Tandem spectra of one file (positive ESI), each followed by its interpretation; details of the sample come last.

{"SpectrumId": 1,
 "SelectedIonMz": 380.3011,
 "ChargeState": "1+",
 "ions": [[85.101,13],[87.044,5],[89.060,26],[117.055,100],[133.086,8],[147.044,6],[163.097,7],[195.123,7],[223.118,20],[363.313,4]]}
Ion C19H42NO6+, likely [M+NH4]+ of C19H38O6; structure open. Confidence 0.99. Eluted at 10.8 min.
Peak assignments: 85.101 C6H13+; 87.044 C4H7O2+; 89.060 C4H9O2+; 117.055 C5H9O3+; 133.086 C6H13O3+; 163.097 C7H15O4+; 195.123 C8H19O5+; 223.118 C9H19O6+
Chance of each structure for C19H38O6 [M+NH4]+: methyl 2-[2-[2-(2-decoxyethoxy)ethoxy]ethoxy]acetate, CCCCCCCCCCOCCOCCOCCOCC(=O)OC (0.46); other (0.54)

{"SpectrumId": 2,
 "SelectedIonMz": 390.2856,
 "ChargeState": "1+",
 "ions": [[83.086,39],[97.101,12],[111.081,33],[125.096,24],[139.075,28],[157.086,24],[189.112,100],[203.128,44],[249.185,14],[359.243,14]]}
Ion C20H40NO6+, likely [M+NH4]+ of C20H36O6; structure open. Confidence 0.90. Eluted at 10.8 min.
Peak assignments: 83.086 C6H11+; 97.101 C7H13+; 111.081 C7H11O+; 125.096 C8H13O+; 139.075 C8H11O2+; 157.086 C8H13O3+; 189.112 C9H17O4+; 203.128 C10H19O4+; 359.243 C19H35O6+ loss of CH5N

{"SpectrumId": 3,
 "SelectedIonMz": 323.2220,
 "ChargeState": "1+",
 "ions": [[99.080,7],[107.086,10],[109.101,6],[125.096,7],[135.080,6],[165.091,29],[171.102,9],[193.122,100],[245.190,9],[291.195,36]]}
Ion formula C19H31O4+; adduct and structure open. Confidence 1.00. Eluted at 10.8 min.
Peak assignments: 99.080 C6H11O+; 107.086 C8H11+; 109.101 C8H13+; 125.096 C8H13O+; 135.080 C9H11O+; 165.091 C10H13O2+; 171.102 C9H15O3+; 193.122 C12H17O2+; 245.190 C17H25O+ loss of C2H6O3; 291.195 C18H27O3+ loss of CH4O

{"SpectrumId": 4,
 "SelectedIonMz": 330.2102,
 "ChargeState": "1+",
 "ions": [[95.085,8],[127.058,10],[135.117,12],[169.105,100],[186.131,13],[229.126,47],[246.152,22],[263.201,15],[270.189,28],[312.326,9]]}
Ion C17H32NO3S+, likely [M+H]+ of C17H31NO3S; structure open. Confidence 0.91. Eluted at 10.5 min.
Peak assignments: 95.085 C7H11+; 127.058 C7H11S+; 135.117 C10H15+; 169.105 C10H17S+; 186.131 C10H20NS+; 229.126 C12H21O2S+; 246.152 C12H24NO2S+ loss of C5H8O; 263.201 C17H27O2+ loss of H5NOS; 270.189 C15H28NOS+ loss of C2H4O2

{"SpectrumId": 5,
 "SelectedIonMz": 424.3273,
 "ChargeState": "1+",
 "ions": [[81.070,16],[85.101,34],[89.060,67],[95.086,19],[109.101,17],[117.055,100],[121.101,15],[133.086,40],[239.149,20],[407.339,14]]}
Ion C21H46NO7+, likely [M+NH4]+ of C21H42O7; structure open. Class: Carboxylic acids and derivatives. Confidence 0.96. Eluted at 10.8 min.
Peak assignments: 81.070 C6H9+; 85.101 C6H13+; 89.060 C4H9O2+; 95.086 C7H11+; 109.101 C8H13+; 117.055 C5H9O3+; 121.101 C9H13+; 133.086 C6H13O3+; 239.149 C10H23O6+

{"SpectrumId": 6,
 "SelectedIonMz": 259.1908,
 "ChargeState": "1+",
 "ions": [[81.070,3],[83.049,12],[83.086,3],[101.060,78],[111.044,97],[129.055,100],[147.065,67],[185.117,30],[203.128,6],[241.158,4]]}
Level 2: dibutyladipate | C14H26O4 | [M+H]+ | CCCCOC(=O)CCCCC(=O)OCCCC. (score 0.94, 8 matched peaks). Eluted at 10.5 min.
Peak assignments: 83.049 C5H7O+; 101.060 C5H9O2+ from *C(=O)OCCCC; 111.044 C6H7O2+; 129.055 C6H9O3+; 147.065 C6H11O4+; 185.117 C10H17O3+ from *C(=O)CCCCC(=O)OCCCC; 203.128 C10H19O4+ from *OC(=O)CCCCC(=O)OCCCC

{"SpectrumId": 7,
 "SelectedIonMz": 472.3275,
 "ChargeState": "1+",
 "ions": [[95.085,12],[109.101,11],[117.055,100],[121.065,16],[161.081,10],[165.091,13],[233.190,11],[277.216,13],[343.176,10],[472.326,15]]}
Ion C25H46NO7+, likely [M+NH4]+ of C25H42O7; structure open. Confidence 0.94. Eluted at 10.8 min.
Peak assignments: 95.085 C7H11+; 109.101 C8H13+; 117.055 C5H9O3+; 121.065 C8H9O+; 161.081 C7H13O4+; 165.091 C10H13O2+; 233.190 C16H25O+; 277.216 C18H29O2+; 343.176 C17H27O7+; 472.326 C25H46NO7+ precursor

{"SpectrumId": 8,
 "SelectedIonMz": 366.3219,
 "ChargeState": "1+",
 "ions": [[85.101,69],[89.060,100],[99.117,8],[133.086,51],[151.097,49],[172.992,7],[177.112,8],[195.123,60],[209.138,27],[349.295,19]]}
Ion C19H44NO5+, likely [M+NH4]+ of C19H40O5; structure open. Confidence 0.94. Eluted at 10.7 min.
Peak assignments: 85.101 C6H13+; 99.117 C7H15+; 151.097 C6H15O4+; 195.123 C8H19O5+; 209.138 C9H21O5+; 349.295 C19H41O5+ loss of NH3
Chance of each structure for C19H40O5 [M+NH4]+: 2-[2-[2-(2-undecoxyethoxy)ethoxy]ethoxy]ethanol, CCCCCCCCCCCOCCOCCOCCOCCO (0.49); other (0.51)

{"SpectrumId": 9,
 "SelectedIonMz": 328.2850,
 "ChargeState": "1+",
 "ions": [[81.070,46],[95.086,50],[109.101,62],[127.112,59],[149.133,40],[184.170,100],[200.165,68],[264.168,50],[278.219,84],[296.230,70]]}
Ion formula C19H38NO3+; adduct and structure open. Confidence 1.00. Eluted at 10.6 min.
Peak assignments: 81.070 C6H9+; 95.086 C7H11+; 109.101 C8H13+; 127.112 C8H15O+; 149.133 C11H17+; 184.170 C11H22NO+; 200.165 C11H22NO2+

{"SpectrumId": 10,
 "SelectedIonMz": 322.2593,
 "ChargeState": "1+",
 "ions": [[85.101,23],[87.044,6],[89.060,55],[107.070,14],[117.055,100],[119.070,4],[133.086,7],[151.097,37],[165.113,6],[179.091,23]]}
Ion C16H36NO5+, likely [M+NH4]+ of C16H32O5; structure open. Confidence 0.99. Eluted at 10.6 min.
Peak assignments: 85.101 C6H13+; 87.044 C4H7O2+; 89.060 C4H9O2+; 107.070 C4H11O3+; 117.055 C5H9O3+; 119.070 C5H11O3+; 133.086 C6H13O3+; 151.097 C6H15O4+; 165.113 C7H17O4+; 179.091 C7H15O5+

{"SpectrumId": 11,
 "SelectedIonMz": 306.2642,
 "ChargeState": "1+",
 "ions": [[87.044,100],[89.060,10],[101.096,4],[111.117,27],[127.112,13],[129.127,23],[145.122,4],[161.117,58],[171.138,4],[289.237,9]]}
Ion C16H36NO4+, likely [M+NH4]+ of C16H32O4; structure open. Confidence 0.88. Eluted at 10.8 min.
Peak assignments: 87.044 C4H7O2+; 111.117 C8H15+; 127.112 C8H15O+; 129.127 C8H17O+; 161.117 C8H17O3+; 289.237 C16H33O4+ loss of NH3

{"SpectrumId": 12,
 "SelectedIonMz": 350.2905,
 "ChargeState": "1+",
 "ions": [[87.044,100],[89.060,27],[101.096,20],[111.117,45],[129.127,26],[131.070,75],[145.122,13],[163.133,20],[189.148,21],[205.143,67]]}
Ion C18H40NO5+, likely [M+NH4]+ of C18H36O5; structure open. Confidence 0.96. Eluted at 10.7 min.
Peak assignments: 87.044 C4H7O2+; 101.096 C6H13O+; 111.117 C8H15+; 129.127 C8H17O+; 131.070 C6H11O3+; 145.122 C8H17O2+; 163.133 C8H19O3+; 189.148 C10H21O3+; 205.143 C10H21O4+

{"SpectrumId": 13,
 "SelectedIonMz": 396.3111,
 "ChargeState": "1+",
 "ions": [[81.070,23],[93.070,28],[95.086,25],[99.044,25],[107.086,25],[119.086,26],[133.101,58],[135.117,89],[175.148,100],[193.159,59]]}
Ion formula C23H42NO4+; adduct and structure open. Confidence 1.00. Eluted at 10.7 min.
Peak assignments: 81.070 C6H9+; 93.070 C7H9+; 95.086 C7H11+; 99.044 C5H7O2+; 107.086 C8H11+; 119.086 C9H11+; 133.101 C10H13+; 135.117 C10H15+; 175.148 C13H19+; 193.159 C13H21O+

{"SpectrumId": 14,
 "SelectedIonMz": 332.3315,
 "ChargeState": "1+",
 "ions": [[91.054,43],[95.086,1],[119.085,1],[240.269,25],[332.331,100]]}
Ion formula C23H42N+; adduct and structure open. Confidence 1.00. Eluted at 10.7 min.
Peak assignments: 91.054 C7H7+; 240.269 C16H34N+ loss of C7H8; 332.331 C23H42N+ precursor

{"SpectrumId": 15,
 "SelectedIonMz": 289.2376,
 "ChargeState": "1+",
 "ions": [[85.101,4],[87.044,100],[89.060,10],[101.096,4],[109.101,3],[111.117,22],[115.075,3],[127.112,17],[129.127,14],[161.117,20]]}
Ion C16H33O4+, likely [M+H]+ of C16H32O4; structure open. Confidence 0.79. Eluted at 10.8 min.
Peak assignments: 87.044 C4H7O2+; 111.117 C8H15+; 127.112 C8H15O+; 129.127 C8H17O+; 161.117 C8H17O3+

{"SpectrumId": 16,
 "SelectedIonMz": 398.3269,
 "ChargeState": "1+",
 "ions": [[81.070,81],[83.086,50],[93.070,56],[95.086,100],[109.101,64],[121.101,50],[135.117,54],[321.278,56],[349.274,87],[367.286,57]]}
Ion formula C23H44NO4+; adduct and structure open. Confidence 0.99. Eluted at 10.8 min.
Peak assignments: 81.070 C6H9+; 83.086 C6H11+; 93.070 C7H9+; 95.086 C7H11+; 109.101 C8H13+; 121.101 C9H13+; 135.117 C10H15+; 321.278 C21H37O2+ loss of C2H7NO2; 349.274 C22H37O3+ loss of CH7NO

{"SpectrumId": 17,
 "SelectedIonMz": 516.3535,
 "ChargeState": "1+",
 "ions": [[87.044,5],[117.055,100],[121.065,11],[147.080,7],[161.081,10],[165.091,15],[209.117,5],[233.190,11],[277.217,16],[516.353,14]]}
Ion C27H50NO8+, likely [M+NH4]+ of C27H46O8; structure open. Class: Benzene and substituted derivatives. Confidence 0.97. Eluted at 10.7 min.
Peak assignments: 87.044 C4H7O2+; 117.055 C5H9O3+; 121.065 C8H9O+; 147.080 C10H11O+; 161.081 C7H13O4+; 165.091 C10H13O2+; 209.117 C12H17O3+; 233.190 C16H25O+; 277.217 C18H29O2+; 516.353 C27H50NO8+ precursor
Chance of each structure for C27H46O8 [M+NH4]+: COC(=O)COCCOCCOCCOCCOCCOc1ccc(C(C)(C)CC(C)(C)C)cc1 (in silico) (0.23); other (0.77)

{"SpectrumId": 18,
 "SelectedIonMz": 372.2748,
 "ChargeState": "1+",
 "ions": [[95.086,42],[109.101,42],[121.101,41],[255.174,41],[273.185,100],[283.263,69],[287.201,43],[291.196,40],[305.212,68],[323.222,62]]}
Ion formula C20H38NO5+; adduct and structure open. Confidence 1.00. Eluted at 10.6 min.
Peak assignments: 95.086 C7H11+; 109.101 C8H13+; 121.101 C9H13+; 255.174 C18H23O+; 273.185 C18H25O2+ loss of C2H13NO3; 283.263 C18H35O2+ loss of C2H3NO3; 287.201 C19H27O2+ loss of CH11NO3; 291.196 C18H27O3+ loss of C2H11NO2; 305.212 C19H29O3+ loss of CH9NO2; 323.222 C19H31O4+ loss of CH7NO

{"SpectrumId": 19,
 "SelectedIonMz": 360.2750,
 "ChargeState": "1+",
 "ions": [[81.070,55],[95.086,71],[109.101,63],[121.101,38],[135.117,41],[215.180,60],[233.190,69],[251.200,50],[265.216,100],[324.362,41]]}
Ion C19H38NO5+, likely [M+NH4]+ of C19H34O5; structure open. Confidence 0.95. Eluted at 10.5 min.
Peak assignments: 81.070 C6H9+; 95.086 C7H11+; 109.101 C8H13+; 121.101 C9H13+; 135.117 C10H15+; 215.180 C16H23+; 233.190 C16H25O+; 251.200 C16H27O2+; 265.216 C17H29O2+ loss of C2H9NO3

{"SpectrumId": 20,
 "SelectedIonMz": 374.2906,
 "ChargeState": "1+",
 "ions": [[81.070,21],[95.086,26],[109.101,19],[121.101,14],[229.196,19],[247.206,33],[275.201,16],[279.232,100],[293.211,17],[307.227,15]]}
Ion C20H40NO5+, likely [M+NH4]+ of C20H36O5; structure open. Confidence 0.96. Eluted at 10.7 min.
Peak assignments: 81.070 C6H9+; 95.086 C7H11+; 109.101 C8H13+; 121.101 C9H13+; 229.196 C17H25+; 247.206 C17H27O+; 275.201 C18H27O2+ loss of C2H13NO3; 279.232 C18H31O2+ loss of C2H9NO3; 293.211 C18H29O3+ loss of C2H11NO2; 307.227 C19H31O3+ loss of CH9NO2

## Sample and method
Source given for the study: environmental samples
Acquired on: Q Exactive
Preparation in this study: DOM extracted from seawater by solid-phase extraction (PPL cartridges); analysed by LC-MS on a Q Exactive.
Method: Q Exactive LC-MS
Setting: coral reef
Extract: solid-phase extraction (PPL)
Material: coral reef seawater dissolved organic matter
Title: DOM - Curacao Coral Reef
MassIVE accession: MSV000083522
